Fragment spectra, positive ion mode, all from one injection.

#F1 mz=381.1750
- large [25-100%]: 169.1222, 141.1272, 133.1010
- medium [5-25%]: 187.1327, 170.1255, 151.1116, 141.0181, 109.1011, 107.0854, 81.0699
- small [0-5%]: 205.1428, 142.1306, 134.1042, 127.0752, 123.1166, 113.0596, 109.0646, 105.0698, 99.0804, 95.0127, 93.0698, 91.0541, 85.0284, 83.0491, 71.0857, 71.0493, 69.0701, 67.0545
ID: Ion C16H29O10+, likely [M+H]+ of C16H28O10; structure open. Elutes at 174 s.
Fragment ions: m/z 187.1327 C10H19O3+ | m/z 169.1222 C10H17O2+ | m/z 151.1116 C10H15O+ | m/z 141.1272 C9H17O+ | m/z 141.0181 C6H5O4+ | m/z 133.1010 C10H13+ | m/z 123.1166 C9H15+ | m/z 109.1011 C8H13+ | m/z 107.0854 C8H11+ | m/z 81.0699 C6H9+

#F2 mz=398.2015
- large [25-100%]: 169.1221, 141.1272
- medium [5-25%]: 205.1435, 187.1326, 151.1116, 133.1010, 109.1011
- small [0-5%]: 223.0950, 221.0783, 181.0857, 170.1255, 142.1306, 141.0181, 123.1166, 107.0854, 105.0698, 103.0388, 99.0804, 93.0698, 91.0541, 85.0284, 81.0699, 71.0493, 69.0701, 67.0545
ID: Ion C16H32NO10+, likely [M+NH4]+ of C16H28O10; structure open. Elutes at 174 s.
Fragment ions: m/z 205.1435 C10H21O4+ | m/z 187.1326 C10H19O3+ | m/z 169.1221 C10H17O2+ | m/z 151.1116 C10H15O+ | m/z 141.1272 C9H17O+ | m/z 141.0181 C6H5O4+ | m/z 133.1010 C10H13+ | m/z 109.1011 C8H13+

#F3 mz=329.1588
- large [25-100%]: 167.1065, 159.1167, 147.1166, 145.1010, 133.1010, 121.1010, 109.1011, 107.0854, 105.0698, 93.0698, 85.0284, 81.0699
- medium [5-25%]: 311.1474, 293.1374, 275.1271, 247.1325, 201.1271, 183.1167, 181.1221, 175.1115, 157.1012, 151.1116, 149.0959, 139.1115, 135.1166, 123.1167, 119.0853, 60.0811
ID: Composition C16H25O7+; not identified further. Elutes at 175 s.
Fragment ions: m/z 311.1474 C16H23O6+ | m/z 293.1374 C16H21O5+ | m/z 275.1271 C16H19O4+ | m/z 247.1325 C15H19O3+ | m/z 201.1271 C14H17O+ | m/z 183.1167 C14H15+ | m/z 181.1221 C11H17O2+ | m/z 175.1115 C12H15O+ | m/z 167.1065 C10H15O2+ | m/z 159.1167 C12H15+ | m/z 157.1012 C12H13+ | m/z 151.1116 C10H15O+ | m/z 149.0959 C10H13O+ | m/z 147.1166 C11H15+ | m/z 145.1010 C11H13+ | m/z 139.1115 C9H15O+ | m/z 135.1166 C10H15+ | m/z 133.1010 C10H13+ | m/z 123.1167 C9H15+ | m/z 121.1010 C9H13+ | m/z 119.0853 C9H11+ | m/z 109.1011 C8H13+ | m/z 107.0854 C8H11+ | m/z 105.0698 C8H9+ | m/z 93.0698 C7H9+ | m/z 85.0284 C4H5O2+ | m/z 81.0699 C6H9+

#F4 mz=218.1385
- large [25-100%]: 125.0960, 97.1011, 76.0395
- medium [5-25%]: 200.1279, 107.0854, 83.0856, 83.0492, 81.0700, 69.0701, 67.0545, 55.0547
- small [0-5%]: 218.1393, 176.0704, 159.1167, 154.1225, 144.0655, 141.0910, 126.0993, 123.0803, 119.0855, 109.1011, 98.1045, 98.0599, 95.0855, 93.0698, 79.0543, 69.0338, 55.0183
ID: Composition C10H20NO4+; not identified further. Class: Carboxylic acids and derivatives. Elutes at 175 s.
Fragment ions: m/z 218.1393 precursor | m/z 200.1279 C10H18NO3+ | m/z 125.0960 C8H13O+ | m/z 107.0854 C8H11+ | m/z 97.1011 C7H13+ | m/z 83.0856 C6H11+ | m/z 83.0492 C5H7O+ | m/z 81.0700 C6H9+ | m/z 76.0395 C2H6NO2+ | m/z 69.0701 C5H9+ | m/z 67.0545 C5H7+ | m/z 55.0547 C4H7+

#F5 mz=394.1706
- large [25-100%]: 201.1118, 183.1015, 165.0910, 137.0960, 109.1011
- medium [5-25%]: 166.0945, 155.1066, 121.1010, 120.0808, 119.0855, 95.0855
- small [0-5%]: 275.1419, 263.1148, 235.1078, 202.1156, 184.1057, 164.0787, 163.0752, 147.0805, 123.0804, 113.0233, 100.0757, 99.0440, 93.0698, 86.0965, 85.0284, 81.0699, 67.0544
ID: Ion C16H28NO10+, likely [M+NH4]+ of C16H24O10; structure open. Elutes at 176 s.
Fragment ions: m/z 201.1118 C10H17O4+ | m/z 183.1015 C10H15O3+ | m/z 165.0910 C10H13O2+ | m/z 155.1066 C9H15O2+ | m/z 137.0960 C9H13O+ | m/z 121.1010 C9H13+ | m/z 119.0855 C9H11+ | m/z 109.1011 C8H13+ | m/z 95.0855 C7H11+ | m/z 93.0698 C7H9+

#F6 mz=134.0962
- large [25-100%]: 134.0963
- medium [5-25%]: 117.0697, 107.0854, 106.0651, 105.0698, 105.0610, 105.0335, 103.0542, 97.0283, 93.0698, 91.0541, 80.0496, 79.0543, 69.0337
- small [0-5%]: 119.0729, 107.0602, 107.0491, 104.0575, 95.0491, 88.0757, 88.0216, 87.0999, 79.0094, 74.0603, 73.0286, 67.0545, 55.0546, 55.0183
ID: Composition C9H12N+; not identified further. Elutes at 179 s.
Fragment ions: m/z 134.0963 precursor | m/z 119.0729 C8H9N+• | m/z 117.0697 C9H9+ | m/z 107.0854 C8H11+ | m/z 106.0651 C7H8N+ | m/z 105.0698 C8H9+ | m/z 103.0542 C8H7+ | m/z 93.0698 C7H9+ | m/z 91.0541 C7H7+ | m/z 80.0496 C5H6N+ | m/z 79.0543 C6H7+ | m/z 67.0545 C5H7+ | m/z 55.0546 C4H7+

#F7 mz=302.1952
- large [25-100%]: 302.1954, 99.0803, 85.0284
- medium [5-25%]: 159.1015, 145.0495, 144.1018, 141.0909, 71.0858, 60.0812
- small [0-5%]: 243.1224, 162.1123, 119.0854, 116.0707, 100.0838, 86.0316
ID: [M+H]+ of CAR 8:1;O, C15H27NO5 (rule-based lipid annotation). The places of the oxygens and of any double bond are not determined. Elutes at 179 s.
Fragment ions: m/z 302.1954 precursor | m/z 243.1224 C12H19O5+ | m/z 162.1123 C7H16NO3+ | m/z 159.1015 C8H15O3+ | m/z 145.0495 C6H9O4+ | m/z 144.1018 C7H14NO2+ | m/z 141.0909 C8H13O2+ | m/z 99.0803 C6H11O+ | m/z 85.0284 C4H5O2+ | m/z 71.0858 C5H11+ | m/z 60.0812 C3H10N+

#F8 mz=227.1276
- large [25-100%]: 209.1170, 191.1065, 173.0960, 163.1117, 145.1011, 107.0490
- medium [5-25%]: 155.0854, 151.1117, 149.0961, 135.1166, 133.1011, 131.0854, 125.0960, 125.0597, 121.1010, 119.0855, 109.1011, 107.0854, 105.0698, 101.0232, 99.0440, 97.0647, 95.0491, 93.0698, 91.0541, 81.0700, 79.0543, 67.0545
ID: Composition C12H19O4+; not identified further. Elutes at 180 s.
Fragment ions: m/z 209.1170 C12H17O3+ | m/z 191.1065 C12H15O2+ | m/z 173.0960 C12H13O+ | m/z 163.1117 C11H15O+ | m/z 155.0854 C12H11+ | m/z 151.1117 C10H15O+ | m/z 149.0961 C10H13O+ | m/z 145.1011 C11H13+ | m/z 135.1166 C10H15+ | m/z 133.1011 C10H13+ | m/z 131.0854 C10H11+ | m/z 125.0960 C8H13O+ | m/z 125.0597 C7H9O2+ | m/z 121.1010 C9H13+ | m/z 119.0855 C9H11+ | m/z 109.1011 C8H13+ | m/z 107.0854 C8H11+ | m/z 107.0490 C7H7O+ | m/z 105.0698 C8H9+ | m/z 101.0232 C4H5O3+ | m/z 99.0440 C5H7O2+ | m/z 97.0647 C6H9O+ | m/z 95.0491 C6H7O+ | m/z 93.0698 C7H9+ | m/z 91.0541 C7H7+ | m/z 81.0700 C6H9+ | m/z 79.0543 C6H7+ | m/z 67.0545 C5H7+

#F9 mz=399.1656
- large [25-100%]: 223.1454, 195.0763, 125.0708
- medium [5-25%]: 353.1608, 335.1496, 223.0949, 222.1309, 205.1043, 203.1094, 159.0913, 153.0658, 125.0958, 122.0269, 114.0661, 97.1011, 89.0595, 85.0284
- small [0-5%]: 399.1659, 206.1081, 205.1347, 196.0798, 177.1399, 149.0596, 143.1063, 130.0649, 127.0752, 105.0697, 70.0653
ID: Ion C20H23N4O5+, likely [M+H]+ of C20H22N4O5; structure open. Elutes at 180 s.
Fragment ions: m/z 399.1659 precursor | m/z 353.1608 C19H21N4O3+ | m/z 335.1496 C19H19N4O2+ | m/z 195.0763 C9H11N2O3+ | m/z 159.0913 C10H11N2+ | m/z 153.0658 C7H9N2O2+ | m/z 143.1063 C8H15O2+ | m/z 125.0958 C8H13O+ | m/z 125.0708 C6H9N2O+ | m/z 114.0661 C4H8N3O+ | m/z 97.1011 C7H13+ | m/z 85.0284 C4H5O2+ | m/z 70.0653 C4H8N+
Ranked candidates for C20H22N4O5 [M+H]+: O=C(CC1NC(=O)C2CCCN2C1=O)NC(Cc1c[nH]c2ccccc12)C(=O)O (in silico), p=21% | other, p=79%

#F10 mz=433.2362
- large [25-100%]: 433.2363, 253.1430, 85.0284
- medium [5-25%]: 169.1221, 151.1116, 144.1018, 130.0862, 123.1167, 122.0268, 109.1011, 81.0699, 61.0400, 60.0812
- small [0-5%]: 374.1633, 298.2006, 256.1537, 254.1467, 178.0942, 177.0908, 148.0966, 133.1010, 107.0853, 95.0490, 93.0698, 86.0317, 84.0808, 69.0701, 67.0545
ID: Ion C20H37N2O6S+, likely [M+H]+ of C20H36N2O6S; structure open. Elutes at 181 s.
Fragment ions: m/z 433.2363 precursor | m/z 298.2006 C16H28NO4+ | m/z 253.1430 C14H21O4+ | m/z 177.0908 C11H13O2+ | m/z 169.1221 C10H17O2+ | m/z 151.1116 C10H15O+ | m/z 144.1018 C7H14NO2+ | m/z 133.1010 C10H13+ | m/z 130.0862 C6H12NO2+ | m/z 123.1167 C9H15+ | m/z 122.0268 C3H8NO2S+ | m/z 109.1011 C8H13+ | m/z 85.0284 C4H5O2+ | m/z 84.0808 C5H10N+ | m/z 81.0699 C6H9+ | m/z 67.0545 C5H7+ | m/z 60.0812 C3H10N+
Ranked candidates for C20H36N2O6S [M+H]+: CCCCCC=CC(CC(=O)OC(CC(=O)[O-])C[N+](C)(C)C)SCC(N)C(=O)O (in silico), p=14% | CCCCCC=CC(CC(=O)OC(CCC(=O)[O-])[N+](C)(C)C)SCC(N)C(=O)O (in silico), p=3% | other, p=83%

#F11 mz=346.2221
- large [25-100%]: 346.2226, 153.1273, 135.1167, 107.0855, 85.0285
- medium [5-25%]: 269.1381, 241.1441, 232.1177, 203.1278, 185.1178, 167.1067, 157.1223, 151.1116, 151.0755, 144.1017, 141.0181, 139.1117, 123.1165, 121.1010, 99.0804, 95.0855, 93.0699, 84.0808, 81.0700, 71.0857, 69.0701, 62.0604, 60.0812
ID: [M+H]+ of CAR 10:1;O2, C17H31NO6 (rule-based lipid annotation). Elutes at 181 s.
Fragment ions: m/z 346.2226 precursor | m/z 269.1381 C14H21O5+ | m/z 241.1441 C13H21O4+ | m/z 232.1177 C10H18NO5+ | m/z 203.1278 C10H19O4+ | m/z 185.1178 C10H17O3+ | m/z 167.1067 C10H15O2+ | m/z 157.1223 C9H17O2+ | m/z 153.1273 C10H17O+ | m/z 151.1116 C10H15O+ | m/z 151.0755 C9H11O2+ | m/z 144.1017 C7H14NO2+ | m/z 141.0181 C6H5O4+ | m/z 139.1117 C9H15O+ | m/z 135.1167 C10H15+ | m/z 123.1165 C9H15+ | m/z 121.1010 C9H13+ | m/z 107.0855 C8H11+ | m/z 99.0804 C6H11O+ | m/z 95.0855 C7H11+ | m/z 93.0699 C7H9+ | m/z 85.0285 C4H5O2+ | m/z 84.0808 C5H10N+ | m/z 81.0700 C6H9+ | m/z 71.0857 C5H11+ | m/z 69.0701 C5H9+ | m/z 62.0604 C2H8NO+ | m/z 60.0812 C3H10N+

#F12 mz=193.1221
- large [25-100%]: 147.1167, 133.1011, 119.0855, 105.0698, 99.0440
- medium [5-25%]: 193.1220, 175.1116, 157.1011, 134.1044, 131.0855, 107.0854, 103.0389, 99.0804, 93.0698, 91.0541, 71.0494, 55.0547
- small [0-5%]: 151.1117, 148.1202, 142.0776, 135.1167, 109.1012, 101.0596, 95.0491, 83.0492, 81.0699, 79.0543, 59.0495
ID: Composition C12H17O2+; not identified further. Elutes at 182 s.
Fragment ions: m/z 193.1220 precursor | m/z 175.1116 C12H15O+ | m/z 157.1011 C12H13+ | m/z 147.1167 C11H15+ | m/z 133.1011 C10H13+ | m/z 131.0855 C10H11+ | m/z 119.0855 C9H11+ | m/z 107.0854 C8H11+ | m/z 105.0698 C8H9+ | m/z 99.0804 C6H11O+ | m/z 99.0440 C5H7O2+ | m/z 93.0698 C7H9+ | m/z 91.0541 C7H7+ | m/z 83.0492 C5H7O+ | m/z 81.0699 C6H9+ | m/z 79.0543 C6H7+ | m/z 71.0494 C4H7O+ | m/z 55.0547 C4H7+

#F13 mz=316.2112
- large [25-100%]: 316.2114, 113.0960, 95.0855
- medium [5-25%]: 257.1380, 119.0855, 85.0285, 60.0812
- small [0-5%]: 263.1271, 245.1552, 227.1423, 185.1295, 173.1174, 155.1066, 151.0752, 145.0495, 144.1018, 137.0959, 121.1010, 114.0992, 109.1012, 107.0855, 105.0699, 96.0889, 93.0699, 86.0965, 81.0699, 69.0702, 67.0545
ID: Ion C16H30NO5+, likely [M+H]+ of C16H29NO5; structure open. Elutes at 183 s.
Fragment ions: m/z 316.2114 precursor | m/z 257.1380 C13H21O5+ | m/z 144.1018 C7H14NO2+ | m/z 119.0855 C9H11+ | m/z 113.0960 C7H13O+ | m/z 95.0855 C7H11+ | m/z 86.0965 C5H12N+ | m/z 85.0285 C4H5O2+ | m/z 60.0812 C3H10N+

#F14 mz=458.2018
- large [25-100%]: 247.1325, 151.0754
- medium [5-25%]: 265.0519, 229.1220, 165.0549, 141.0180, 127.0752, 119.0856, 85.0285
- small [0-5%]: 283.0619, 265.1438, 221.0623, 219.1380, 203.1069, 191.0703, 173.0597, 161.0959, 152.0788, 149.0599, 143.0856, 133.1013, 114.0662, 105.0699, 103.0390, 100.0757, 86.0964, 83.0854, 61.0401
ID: Ion C21H32NO10+, likely [M+NH4]+ of C21H28O10; structure open. Class: Organooxygen compounds. Elutes at 183 s.
Fragment ions: m/z 265.1438 C15H21O4+ | m/z 247.1325 C15H19O3+ | m/z 229.1220 C15H17O2+ | m/z 191.0703 C11H11O3+ | m/z 165.0549 C9H9O3+ | m/z 161.0959 C11H13O+ | m/z 151.0754 C9H11O2+ | m/z 149.0599 C9H9O2+ | m/z 141.0180 C6H5O4+ | m/z 133.1013 C10H13+ | m/z 127.0752 C7H11O2+ | m/z 119.0856 C9H11+ | m/z 85.0285 C4H5O2+ | m/z 83.0854 C6H11+
Ranked candidates for C21H28O10 [M+NH4]+: gamma-CEHC glucuronide, Cc1c(OC2OC(C(=O)O)C(O)C(O)C2O)cc2c(c1C)OC(C)(CCC(=O)O)CC2, p=21% | other, p=79%

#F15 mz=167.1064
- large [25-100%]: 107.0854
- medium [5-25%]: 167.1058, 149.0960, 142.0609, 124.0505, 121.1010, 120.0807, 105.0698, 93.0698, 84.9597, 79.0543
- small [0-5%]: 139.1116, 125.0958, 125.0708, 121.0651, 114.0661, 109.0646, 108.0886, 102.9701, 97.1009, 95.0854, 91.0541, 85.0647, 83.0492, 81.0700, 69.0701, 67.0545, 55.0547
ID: Composition C10H15O2+; not identified further. Elutes at 184 s.
Fragment ions: m/z 167.1058 precursor | m/z 149.0960 C10H13O+ | m/z 139.1116 C9H15O+ | m/z 121.1010 C9H13+ | m/z 107.0854 C8H11+ | m/z 105.0698 C8H9+ | m/z 93.0698 C7H9+ | m/z 79.0543 C6H7+ | m/z 69.0701 C5H9+

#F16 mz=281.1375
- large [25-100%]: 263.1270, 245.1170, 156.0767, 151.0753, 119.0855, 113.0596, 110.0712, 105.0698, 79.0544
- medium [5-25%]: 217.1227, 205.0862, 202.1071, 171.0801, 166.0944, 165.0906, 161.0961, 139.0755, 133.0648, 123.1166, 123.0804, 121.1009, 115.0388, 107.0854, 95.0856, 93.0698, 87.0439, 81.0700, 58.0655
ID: Ion C15H21O5+; neutral C15H20O5, RDBE 6; structure open. Elutes at 186 s.
Fragment ions: m/z 263.1270 C15H19O4+ | m/z 245.1170 C15H17O3+ | m/z 217.1227 C14H17O2+ | m/z 205.0862 C12H13O3+ | m/z 171.0801 C12H11O+ | m/z 165.0906 C10H13O2+ | m/z 161.0961 C11H13O+ | m/z 151.0753 C9H11O2+ | m/z 139.0755 C8H11O2+ | m/z 133.0648 C9H9O+ | m/z 123.1166 C9H15+ | m/z 123.0804 C8H11O+ | m/z 121.1009 C9H13+ | m/z 119.0855 C9H11+ | m/z 115.0388 C5H7O3+ | m/z 113.0596 C6H9O2+ | m/z 107.0854 C8H11+ | m/z 105.0698 C8H9+ | m/z 95.0856 C7H11+ | m/z 93.0698 C7H9+ | m/z 87.0439 C4H7O2+ | m/z 81.0700 C6H9+ | m/z 79.0544 C6H7+

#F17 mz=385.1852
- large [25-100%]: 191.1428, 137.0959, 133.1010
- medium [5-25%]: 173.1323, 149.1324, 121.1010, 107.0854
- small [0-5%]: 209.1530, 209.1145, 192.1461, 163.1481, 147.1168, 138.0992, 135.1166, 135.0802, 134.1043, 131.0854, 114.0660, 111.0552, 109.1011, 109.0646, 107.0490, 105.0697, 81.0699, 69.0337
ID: Level 3: related to the [M+H-H2O]+ ion of a known compound, CC(=O)CCC1=C(C)C(OC2OC(CO)C(O)C(O)C2O)C(O)CC1(C)C, with +O -H2 (+13.9793 Da). That gives C19H29O8+. Treat the relationship as a lead only. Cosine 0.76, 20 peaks. Elutes at 186 s.
Fragment ions: m/z 209.1530 C13H21O2+ | m/z 191.1428 C13H19O+ | m/z 173.1323 C13H17+ | m/z 163.1481 C12H19+ | m/z 149.1324 C11H17+ | m/z 147.1168 C11H15+ | m/z 137.0959 C9H13O+ | m/z 135.1166 C10H15+ | m/z 135.0802 C9H11O+ | m/z 133.1010 C10H13+ | m/z 131.0854 C10H11+ | m/z 121.1010 C9H13+ | m/z 109.1011 C8H13+ | m/z 109.0646 C7H9O+ | m/z 107.0854 C8H11+ | m/z 107.0490 C7H7O+ | m/z 105.0697 C8H9+ | m/z 81.0699 C6H9+

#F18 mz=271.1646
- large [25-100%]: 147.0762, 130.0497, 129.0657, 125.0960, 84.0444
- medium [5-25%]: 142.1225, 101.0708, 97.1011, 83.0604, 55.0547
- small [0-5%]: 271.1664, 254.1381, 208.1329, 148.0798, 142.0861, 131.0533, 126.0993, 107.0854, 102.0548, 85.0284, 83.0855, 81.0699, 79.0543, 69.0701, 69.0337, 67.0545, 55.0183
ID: Ion C13H23N2O4+, likely [M+H]+ of C13H22N2O4; structure open. Class: Carboxylic acids and derivatives. Elutes at 187 s.
Fragment ions: m/z 271.1664 precursor | m/z 147.0762 C5H11N2O3+ | m/z 142.1225 C8H16NO+ | m/z 130.0497 C5H8NO3+ | m/z 129.0657 C5H9N2O2+ | m/z 125.0960 C8H13O+ | m/z 101.0708 C4H9N2O+ | m/z 97.1011 C7H13+ | m/z 84.0444 C4H6NO+ | m/z 83.0604 C4H7N2+ | m/z 55.0547 C4H7+

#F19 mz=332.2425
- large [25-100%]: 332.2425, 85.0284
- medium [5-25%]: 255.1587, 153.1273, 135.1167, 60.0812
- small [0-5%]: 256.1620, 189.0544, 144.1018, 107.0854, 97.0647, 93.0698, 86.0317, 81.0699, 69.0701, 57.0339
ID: Lipid: CAR 10:0;O (C17H33NO5, [M+H]+). The places of the oxygens and of any double bond are not determined. Elutes at 187 s.
Fragment ions: m/z 332.2425 precursor | m/z 255.1587 C14H23O4+ | m/z 153.1273 C10H17O+ | m/z 135.1167 C10H15+ | m/z 85.0284 C4H5O2+ | m/z 60.0812 C3H10N+

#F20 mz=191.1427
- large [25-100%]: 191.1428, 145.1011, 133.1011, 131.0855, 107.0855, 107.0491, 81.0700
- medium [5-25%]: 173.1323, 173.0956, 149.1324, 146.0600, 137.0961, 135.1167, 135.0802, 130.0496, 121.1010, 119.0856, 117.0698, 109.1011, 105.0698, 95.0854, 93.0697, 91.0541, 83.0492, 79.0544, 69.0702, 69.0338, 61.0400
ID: Composition C13H19O+; not identified further. Co-elutes with F17, which gives this ion as a fragment: possibly formed in the source. Elutes at 188 s.
Fragment ions: m/z 191.1428 precursor | m/z 173.1323 C13H17+ | m/z 149.1324 C11H17+ | m/z 145.1011 C11H13+ | m/z 137.0961 C9H13O+ | m/z 135.1167 C10H15+ | m/z 135.0802 C9H11O+ | m/z 133.1011 C10H13+ | m/z 131.0855 C10H11+ | m/z 121.1010 C9H13+ | m/z 119.0856 C9H11+ | m/z 117.0698 C9H9+ | m/z 109.1011 C8H13+ | m/z 107.0855 C8H11+ | m/z 107.0491 C7H7O+ | m/z 105.0698 C8H9+ | m/z 95.0854 C7H11+ | m/z 93.0697 C7H9+ | m/z 91.0541 C7H7+ | m/z 83.0492 C5H7O+ | m/z 81.0700 C6H9+ | m/z 79.0544 C6H7+ | m/z 69.0702 C5H9+ | m/z 69.0338 C4H5O+

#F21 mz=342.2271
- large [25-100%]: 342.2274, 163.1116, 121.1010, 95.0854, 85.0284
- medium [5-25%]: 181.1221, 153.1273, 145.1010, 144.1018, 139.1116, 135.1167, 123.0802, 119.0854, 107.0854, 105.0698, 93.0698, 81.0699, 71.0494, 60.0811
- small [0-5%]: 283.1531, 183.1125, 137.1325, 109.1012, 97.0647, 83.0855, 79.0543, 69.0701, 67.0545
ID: [M+H]+ of CAR 11:2;O, C18H31NO5 (rule-based lipid annotation). Only the carbons, unsaturation and extra oxygens of the chain are known. Elutes at 188 s.
Fragment ions: m/z 342.2274 precursor | m/z 181.1221 C11H17O2+ | m/z 163.1116 C11H15O+ | m/z 153.1273 C10H17O+ | m/z 145.1010 C11H13+ | m/z 144.1018 C7H14NO2+ | m/z 139.1116 C9H15O+ | m/z 135.1167 C10H15+ | m/z 123.0802 C8H11O+ | m/z 121.1010 C9H13+ | m/z 119.0854 C9H11+ | m/z 109.1012 C8H13+ | m/z 107.0854 C8H11+ | m/z 105.0698 C8H9+ | m/z 97.0647 C6H9O+ | m/z 95.0854 C7H11+ | m/z 93.0698 C7H9+ | m/z 85.0284 C4H5O2+ | m/z 83.0855 C6H11+ | m/z 81.0699 C6H9+ | m/z 79.0543 C6H7+ | m/z 71.0494 C4H7O+ | m/z 67.0545 C5H7+ | m/z 60.0811 C3H10N+

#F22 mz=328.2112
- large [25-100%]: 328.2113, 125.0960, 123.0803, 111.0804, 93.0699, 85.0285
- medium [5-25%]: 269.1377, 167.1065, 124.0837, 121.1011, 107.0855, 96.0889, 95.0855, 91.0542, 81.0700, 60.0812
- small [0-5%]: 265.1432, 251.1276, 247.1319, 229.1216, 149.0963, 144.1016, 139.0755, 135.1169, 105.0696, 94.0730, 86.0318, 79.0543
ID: Fragments are those of a acylcarnitine. Mass fits CAR 10:2;O, C17H29NO5, as [M+H]+. Only the carbons, unsaturation and extra oxygens of the chain are known. Elutes at 188 s.
Fragment ions: m/z 328.2113 precursor | m/z 269.1377 C14H21O5+ | m/z 265.1432 C15H21O4+ | m/z 251.1276 C14H19O4+ | m/z 247.1319 C15H19O3+ | m/z 229.1216 C15H17O2+ | m/z 167.1065 C10H15O2+ | m/z 149.0963 C10H13O+ | m/z 144.1016 C7H14NO2+ | m/z 139.0755 C8H11O2+ | m/z 135.1169 C10H15+ | m/z 125.0960 C8H13O+ | m/z 123.0803 C8H11O+ | m/z 121.1011 C9H13+ | m/z 111.0804 C7H11O+ | m/z 107.0855 C8H11+ | m/z 105.0696 C8H9+ | m/z 95.0855 C7H11+ | m/z 93.0699 C7H9+ | m/z 91.0542 C7H7+ | m/z 85.0285 C4H5O2+ | m/z 81.0700 C6H9+ | m/z 79.0543 C6H7+ | m/z 60.0812 C3H10N+

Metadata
Organism or sample type: Homo sapiens
Acquired on: Q Exactive
Material: urine
Method: C18 RP-UHPLC, positive mode, Q Exactive
Clinical group: type 1 diabetes, overweight
Project: IIN - Seed Urine Data
Tags: Urine, Diabetes, Human
